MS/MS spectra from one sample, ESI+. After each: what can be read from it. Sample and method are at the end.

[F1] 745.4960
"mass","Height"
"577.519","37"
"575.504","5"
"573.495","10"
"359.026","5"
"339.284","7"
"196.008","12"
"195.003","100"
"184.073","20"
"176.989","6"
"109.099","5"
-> Likely formula C38H75O10P ([M+Na]+, ion C38H75NaO10P+). Likely class: Glycerophospholipids. Estimated probability 1.00. Observed at 8.1 min.
Peak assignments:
  577.519: C37H69O4+ (CH6NaO6P lost)
  575.504: C37H67O4+ (CH8NaO6P lost)
  195.003: C3H9NaO6P+
  184.073: C9H12O4+•

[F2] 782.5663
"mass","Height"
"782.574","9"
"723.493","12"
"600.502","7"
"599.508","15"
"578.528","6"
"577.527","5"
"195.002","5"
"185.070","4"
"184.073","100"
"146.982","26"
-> The ion is C42H82NNaO8P+. Likely class: Glycerophospholipids. Estimated probability 0.97. Observed at 7.5 min.
Peak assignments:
  782.574: C42H82NNaO8P+ (precursor)
  723.493: C39H73NaO8P+ (C3H9N lost)
  195.002: C3H9NaO6P+
  146.982: C2H5NaO4P+

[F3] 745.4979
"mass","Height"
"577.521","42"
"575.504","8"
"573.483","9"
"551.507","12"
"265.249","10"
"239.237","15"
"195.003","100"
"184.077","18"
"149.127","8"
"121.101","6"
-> Tentative composition C38H75NaO10P+. Observed at 7.6 min.
Peak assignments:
  577.521: C37H69O4+ (CH6NaO6P lost)
  575.504: C37H67O4+ (CH8NaO6P lost)
  573.483: C35H66NaO4+ (C3H9O6P lost)
  265.249: C16H34NaO+
  239.237: C16H31O+
  195.003: C3H9NaO6P+
  121.101: C9H13+

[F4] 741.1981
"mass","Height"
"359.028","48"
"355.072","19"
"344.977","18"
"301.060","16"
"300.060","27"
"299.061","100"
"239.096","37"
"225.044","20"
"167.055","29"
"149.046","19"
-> Unknown. Observed at 9.8 min.

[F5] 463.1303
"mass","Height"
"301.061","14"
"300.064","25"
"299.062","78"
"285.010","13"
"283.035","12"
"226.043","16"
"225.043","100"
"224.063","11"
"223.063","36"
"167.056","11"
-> The ion is C23H22F3N2O3S+. Estimated probability 0.92. Observed at 7.2 min.

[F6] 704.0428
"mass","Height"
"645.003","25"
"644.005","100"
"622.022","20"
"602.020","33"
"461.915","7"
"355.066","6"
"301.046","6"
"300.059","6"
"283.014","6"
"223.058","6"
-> Best formula C19H21ClF3N3O20 as [M+H]+; not identified further. Observed at 13.0 min.
Peak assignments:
  645.003: C17H17ClF3N2O19+ (C2H5NO lost)
  644.005: C16H17ClF2N3O20+ (C3H5F lost)

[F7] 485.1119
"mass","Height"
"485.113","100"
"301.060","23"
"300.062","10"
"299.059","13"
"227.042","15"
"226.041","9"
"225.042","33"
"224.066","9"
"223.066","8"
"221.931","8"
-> The ion is C23H21F3N2NaO3S+. Another ion of the same compound would help confirm this. Estimated probability 0.90. Observed at 7.2 min.
Peak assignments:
  485.113: C23H21F3N2NaO3S+ (precursor)
  224.066: C10H10F3NNa+

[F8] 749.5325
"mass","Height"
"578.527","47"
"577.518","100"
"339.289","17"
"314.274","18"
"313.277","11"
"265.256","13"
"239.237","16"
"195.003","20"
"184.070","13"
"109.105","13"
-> Likely formula C40H77O10P ([M+H]+, ion C40H78O10P+). Likely class: Glycerophospholipids. Estimated probability 0.93. Observed at 8.0 min.
Peak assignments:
  577.518: C37H69O4+ (C3H9O6P lost)
  339.289: C21H39O3+
  239.237: C16H31O+

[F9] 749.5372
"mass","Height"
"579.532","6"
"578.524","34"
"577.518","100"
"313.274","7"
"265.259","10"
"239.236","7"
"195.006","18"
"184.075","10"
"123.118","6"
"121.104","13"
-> Likely formula C40H77O10P ([M+H]+, ion C40H78O10P+). Likely class: Glycerophospholipids. Estimated probability 0.93. Observed at 7.3 min.
Peak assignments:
  579.532: C37H71O4+ (C3H7O6P lost)
  577.518: C37H69O4+ (C3H9O6P lost)
  313.274: C19H37O3+
  239.236: C16H31O+
  195.006: C5H8O6P+

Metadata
MS platform: maXis
Study design: A laboratory Atta texana fungus garden fed maple leaves was deconstructed into maple leaves, four fungus garden layers (A to D, top to bottom) and three trash locations (top, middle, bottom). Extracts were profiled by LC-MS/MS to map how molecules change as plant material passes through the garden.
Run details: run type: blank; method: C18 reversed phase LC, maXis Q-TOF, ESI positive
Dataset: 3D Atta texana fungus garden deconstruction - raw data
Tags: Atta texana, Fungus-growing Atta texana
